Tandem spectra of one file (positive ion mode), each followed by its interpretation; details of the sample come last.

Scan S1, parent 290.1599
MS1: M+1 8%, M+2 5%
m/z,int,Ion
60.0811,9,C3H10N+
70.0653,21,C4H8N+
72.0808,11,C4H10N+
84.0813,10,C5H10N+
85.0289,36,C4H5O2+
86.0970,21,C5H12N+
101.0596,5,C5H9O2+
111.0440,20,C6H7O2+
115.0861,8,
116.0707,9,C5H10NO2+
120.0656,5,C4H10NO3+
129.0547,8,C6H9O3+
143.1181,34,
171.1126,12,
180.0658,6,
187.1441,17,
213.0762,11,C10H13O5+ (loss of C3H11NO)
215.1391,12,
226.0712,18,
231.0863,7,C10H15O6+ (loss of C3H9N)
244.0823,6,
290.1598,100,C13H24NO6+ precursor
Assignment: [M+H]+ of CAR 6:1;O2, C13H23NO6 (rule-based lipid annotation). Only the carbons, unsaturation and extra oxygens of the chain are known. Observed at 194 s. Collision energy 30.

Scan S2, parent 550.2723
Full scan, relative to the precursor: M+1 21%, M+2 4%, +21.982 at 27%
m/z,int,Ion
70.0287,4,C3H4NO+
84.0449,29,C4H6NO+
86.0969,31,C5H12N+
88.0396,4,
120.0657,7,C4H10NO3+
126.0551,61,C6H8NO2+
138.0551,6,C7H8NO2+
141.1024,5,C7H13N2O+
155.1178,9,C8H15N2O+
168.0663,4,C8H10NO3+
183.1126,14,C9H15N2O2+
186.0766,4,
200.1398,65,C9H18N3O2+
204.0871,22,C8H14NO5+
228.1346,100,C10H18N3O3+
313.1376,5,
329.1823,10,C14H25N4O5+
330.1656,8,C14H24N3O6+
347.1924,34,C14H27N4O6+
403.2217,5,
431.2135,8,C18H31N4O8+
550.2800,3,
Assignment: Likely formula C22H39N5O11 ([M+H]+, ion C22H40N5O11+). Observed at 194 s. Collision energy 30.
Structure candidates for C22H39N5O11 [M+H]+, most likely first: CCC(C)C(NC(=O)C(N)CC(=O)NC1OC(CO)C(O)C(O)C1NC(C)=O)C(=O)NC(C(=O)O)C(C)O (in silico) (0.08); CCC(C)C(NC(=O)C(N)CC(N)=O)C(=O)NC(C(=O)O)C(C)OC1OC(CO)C(O)C(O)C1NC(C)=O (in silico) (0.03); something else (0.89)

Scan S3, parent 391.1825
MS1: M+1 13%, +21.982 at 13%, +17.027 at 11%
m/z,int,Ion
57.0702,4,
70.0653,9,C4H8N+
71.0856,7,C5H11+
72.0810,4,
84.0812,8,C5H10N+
86.0969,100,C5H12N+
106.0499,3,
130.0866,3,
145.0614,7,C5H9N2O3+
149.0235,36,C8H5O3+
167.0346,6,
173.0562,8,C6H9N2O4+
177.0871,5,C6H13N2O4+
187.1438,11,C9H19N2O2+
201.1239,5,C9H17N2O3+
215.1399,6,C10H19N2O3+
219.1341,9,C9H19N2O4+
240.1348,6,C11H18N3O3+
241.1194,6,C11H17N2O4+
258.1444,19,C11H20N3O4+
286.1401,21,C12H20N3O5+
373.1725,6,C15H25N4O7+ (loss of H2O)
Assignment: Likely formula C15H26N4O8 ([M+H]+, ion C15H27N4O8+). Observed at 190 s. Collision energy 30.

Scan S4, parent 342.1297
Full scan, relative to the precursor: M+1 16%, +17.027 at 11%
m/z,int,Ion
70.0652,21,C4H8N+
84.0449,5,C4H6NO+
88.0399,4,
116.0707,100,C5H10NO2+
181.0613,8,C8H9N2O3+
196.0610,2,
199.0714,4,
227.0663,5,C9H11N2O5+
Assignment: Likely formula C14H19N3O7 ([M+H]+, ion C14H20N3O7+). Observed at 191 s. Collision energy 30.
Structure candidates, most likely first: O=C(O)CC(NC(=O)C1CCC(=O)N1)C(=O)N1CCCC1C(=O)O as [M+H]+ (in silico) (0.21); Glu-Asp-Pro, NC(CCC(=O)O)C(=O)NC(CC(=O)O)C(=O)N1CCCC1C(=O)O as [M+H-H2O]+ (0.03); something else (0.76)

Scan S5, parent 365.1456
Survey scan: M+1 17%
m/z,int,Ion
70.0652,4,
72.0808,3,
84.0814,7,C5H10N+
86.0968,2,
114.0663,100,C4H8N3O+
130.0505,2,
130.0866,2,
147.0768,3,
156.0768,3,
166.0613,10,C7H8N3O2+
347.1342,8,C16H19N4O5+ (loss of H2O)
365.1426,29,C16H21N4O6+ precursor
Assignment: Best ion formula, uncertain: C16H21N4O6+. Observed at 188 s. Collision energy 30.

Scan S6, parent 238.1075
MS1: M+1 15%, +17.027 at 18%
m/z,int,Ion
60.0446,11,C2H6NO+
84.0813,7,C5H10N+
86.0967,3,
103.0544,2,
119.0726,3,
120.0806,4,
129.1022,11,
131.0493,3,
131.0815,8,
146.0966,39,C10H12N+ (loss of C2H4O4)
164.1077,2,
186.1242,4,
192.1021,100,C11H14NO2+ (loss of CH2O2)
209.7712,2,
238.1077,35,C12H16NO4+ precursor
Assignment: Likely formula C12H15NO4 ([M+H]+, ion C12H16NO4+). Observed at 194 s. Collision energy 30.
Structure candidates for C12H15NO4 [M+H]+, most likely first: 1-carboxyethylphenylalanine, CC(NC(Cc1ccccc1)C(=O)O)C(=O)O (0.30); something else (0.70)

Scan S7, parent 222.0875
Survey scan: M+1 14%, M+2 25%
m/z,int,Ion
70.0651,16,C4H8N+
84.0811,9,
86.0968,5,
106.8482,4,
160.0871,7,C9H10N3+ (loss of CH2O3)
176.0812,45,C9H10N3O+ (loss of CH2O2)
180.0645,4,
204.0775,100,C10H10N3O2+ (loss of H2O)
222.0874,66,C10H12N3O3+ precursor
Assignment: Composition C10H12N3O3+; not identified further. Observed at 192 s. Collision energy 30.

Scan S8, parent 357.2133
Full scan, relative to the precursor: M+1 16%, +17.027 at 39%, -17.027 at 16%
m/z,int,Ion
56.0499,2,C3H6N+
70.0652,7,C4H8N+
72.0809,2,C4H10N+
84.0813,30,C5H10N+
86.0967,5,C5H12N+
110.0712,2,C5H8N3+
113.0343,3,C4H5N2O2+
116.0705,2,C5H10NO2+
129.1022,33,C6H13N2O+
130.0864,12,C6H12NO2+
141.1023,6,C7H13N2O+
147.0437,3,C9H7O2+
147.1131,11,C6H15N2O2+
147.9863,1,
169.0974,16,C8H13N2O2+
191.8501,1,
211.1077,19,C10H15N2O3+
242.1859,3,C12H24N3O2+
321.1967,2,
327.6732,1,
339.2043,3,
357.2137,100,C16H29N4O5+ precursor
Assignment: Likely formula C16H28N4O5 ([M+H]+, ion C16H29N4O5+). Observed at 191 s. Collision energy 30.

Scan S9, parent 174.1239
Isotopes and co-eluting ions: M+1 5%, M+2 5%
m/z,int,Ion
55.0545,3,C4H7+
72.0555,1,
72.0808,23,C4H10N+
73.0648,4,C4H9O+
84.0811,2,C5H10N+ (loss of C2H6N2O2)
90.0982,1,
97.0763,28,C5H9N2+ (loss of C2H7NO2)
114.1025,19,C5H12N3+ (loss of C2H4O2)
115.0754,9,C6H11O2+ (loss of CH5N3)
115.0834,1,
127.1252,2,
128.1311,9,
132.1025,2,C6H14NO2+ (loss of CH2N2)
156.1014,3,
157.0976,9,C7H13N2O2+ (loss of NH3)
174.1240,100,C7H16N3O2+ precursor
Assignment: Likely formula C7H15N3O2 ([M+H]+, ion C7H16N3O2+). Likely class: Carboxylic acids and derivatives. Observed at 193 s. Collision energy 30.

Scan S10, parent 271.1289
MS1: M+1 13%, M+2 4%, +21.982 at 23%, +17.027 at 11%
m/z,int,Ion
70.0651,4,C4H8N+
82.0657,13,C5H8N+
84.0812,19,C5H10N+
126.0914,8,C7H12NO+
127.0387,4,
129.1022,2,
138.0914,10,C8H12NO+
148.0756,4,C9H10NO+
165.1024,100,C9H13N2O+
166.0862,4,C9H12NO2+
183.1131,45,C9H15N2O2+ (loss of C3H4O3)
207.1132,8,C11H15N2O2+ (loss of CH2O2 + H2O)
225.1236,59,C11H17N2O3+ (loss of CH2O2)
229.1185,34,C10H17N2O4+ (loss of C2H2O)
253.0699,3,
253.1181,27,C12H17N2O4+ (loss of H2O)
271.1302,27,C12H19N2O5+ precursor
Assignment: Likely formula C12H18N2O5 ([M+H]+, ion C12H19N2O5+). Likely class: Carboxylic acids and derivatives. Observed at 193 s. Collision energy 30.

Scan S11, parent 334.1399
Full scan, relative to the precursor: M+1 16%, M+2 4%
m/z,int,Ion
70.0650,4,
84.0811,4,C5H10N+
86.0969,25,C5H12N+
104.0528,2,
110.0713,24,C5H8N3+
116.0703,2,
120.0808,2,
129.1019,2,
137.0599,31,C8H9O2+
152.0822,22,C7H10N3O+
155.1183,2,
156.0767,15,C6H10N3O2+
173.1286,4,
180.0770,9,C8H10N3O2+
184.0960,2,
185.0549,2,
198.0876,100,C8H12N3O3+
201.1236,42,
229.1186,21,C10H17N2O4+
316.1490,3,
316.1864,2,
334.1350,7,
Assignment: Likely formula C16H19N3O5 ([M+H]+, ion C16H20N3O5+). Observed at 191 s. Collision energy 30.

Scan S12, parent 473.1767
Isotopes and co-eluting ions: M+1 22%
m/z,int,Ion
70.0652,12,C4H8N+
81.0339,14,C5H5O+
84.0448,13,C4H6NO+
84.0810,16,C5H10N+
97.0287,21,C5H5O2+
130.0498,17,C5H8NO3+
136.0757,18,C8H10NO+
165.0552,24,C9H9O3+
176.0705,11,C10H10NO2+
182.0809,28,C9H12NO3+
194.0816,16,C10H12NO3+
208.0608,51,C10H10NO4+
238.0714,19,C11H12NO5+
248.0915,21,C13H14NO4+
250.1078,11,C13H16NO4+
256.0818,14,C11H14NO6+
294.0978,24,C14H16NO6+
323.1233,11,C15H19N2O6+
389.1340,100,C19H21N2O7+ (loss of CH8O4)
419.1457,14,C20H23N2O8+ (loss of 3 H2O)
437.1565,78,C20H25N2O9+ (loss of 2 H2O)
455.1630,30,
Assignment: Likely formula C20H28N2O11 ([M+H]+, ion C20H29N2O11+). Likely class: Carboxylic acids and derivatives. Observed at 192 s. Collision energy 30.
Structure candidates for C20H28N2O11 [M+H]+, most likely first: O=C(CCC(NCC(=O)C(O)C(O)C(O)CO)C(=O)O)NC(Cc1ccc(O)cc1)C(=O)O (in silico) (0.12); something else (0.88)

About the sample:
Instrument: Thermo Q Exactive Orbitrap
Run type: pooled QC
This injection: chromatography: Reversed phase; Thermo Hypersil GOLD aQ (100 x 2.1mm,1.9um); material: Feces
Title: An anaerobic pathogen operates oxidative metabolism to colonize the inflamed intestine
